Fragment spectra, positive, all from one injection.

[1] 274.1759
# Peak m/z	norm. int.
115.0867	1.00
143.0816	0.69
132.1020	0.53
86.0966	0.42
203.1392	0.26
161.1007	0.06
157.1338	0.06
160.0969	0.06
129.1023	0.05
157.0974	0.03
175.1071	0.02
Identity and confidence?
Ion C12H24N3O4+, likely [M+H]+ of C12H23N3O4; structure open. Estimated probability 1.00. Eluted at 1.0 min.
Candidates for C12H23N3O4 [M+H]+, with the chance of each: Ala-Ala-Leu, CC(C)CC(NC(=O)C(C)NC(=O)C(C)N)C(=O)O, p=0.19; Ala-Ala-Ile, CCC(C)C(NC(=O)C(C)NC(=O)C(C)N)C(=O)O, p=0.14; other, p=0.67
Annotated peaks: 86.0966 = C5H12N+; 115.0867 = C5H11N2O+; 129.1023 = C6H13N2O+; 132.1020 = C6H14NO2+; 143.0816 = C6H11N2O2+; 157.1338 = C8H17N2O+; 160.0969 = C7H14NO3+; 203.1392 = C9H19N2O3+ (loss of C3H5NO)

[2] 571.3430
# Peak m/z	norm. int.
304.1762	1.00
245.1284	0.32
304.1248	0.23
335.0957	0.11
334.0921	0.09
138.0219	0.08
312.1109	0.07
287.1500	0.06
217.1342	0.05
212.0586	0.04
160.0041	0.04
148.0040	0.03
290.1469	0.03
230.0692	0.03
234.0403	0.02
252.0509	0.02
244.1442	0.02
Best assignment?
Not annotated. Eluted at 1.0 min.

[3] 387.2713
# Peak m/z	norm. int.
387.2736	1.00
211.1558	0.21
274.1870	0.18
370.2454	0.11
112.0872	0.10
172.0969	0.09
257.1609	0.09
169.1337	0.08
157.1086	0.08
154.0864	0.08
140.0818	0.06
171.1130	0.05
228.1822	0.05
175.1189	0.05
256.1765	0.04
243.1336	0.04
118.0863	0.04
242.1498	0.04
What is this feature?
Ion C17H35N6O4+, likely [M+H]+ of C17H34N6O4; structure open. Class: Polypeptides. Estimated probability 0.94. Eluted at 1.0 min.
Annotated peaks: 112.0872 = C5H10N3+; 118.0863 = C5H12NO2+; 140.0818 = C6H10N3O+; 154.0864 = C8H12NO2+; 157.1086 = C6H13N4O+; 169.1337 = C9H17N2O+; 171.1130 = C8H15N2O2+; 172.0969 = C8H14NO3+; 175.1189 = C6H15N4O2+; 211.1558 = C10H19N4O+; 228.1822 = C10H22N5O+; 242.1498 = C11H20N3O3+; 243.1336 = C11H19N2O4+; 256.1765 = C11H22N5O2+; 257.1609 = C11H21N4O3+; 274.1870 = C11H24N5O3+; 370.2454 = C17H32N5O4+ (loss of NH3); 387.2736 = precursor

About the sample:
Sample origin: Amycolatopsis
MS platform: Q-Exactive
Study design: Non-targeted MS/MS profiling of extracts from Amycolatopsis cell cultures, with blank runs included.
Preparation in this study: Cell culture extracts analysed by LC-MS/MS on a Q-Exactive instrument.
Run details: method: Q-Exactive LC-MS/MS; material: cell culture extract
Study: Amycolatopsis Extracts
Tags: Amycolatopsis, LC-MS/MS, extracts
Repository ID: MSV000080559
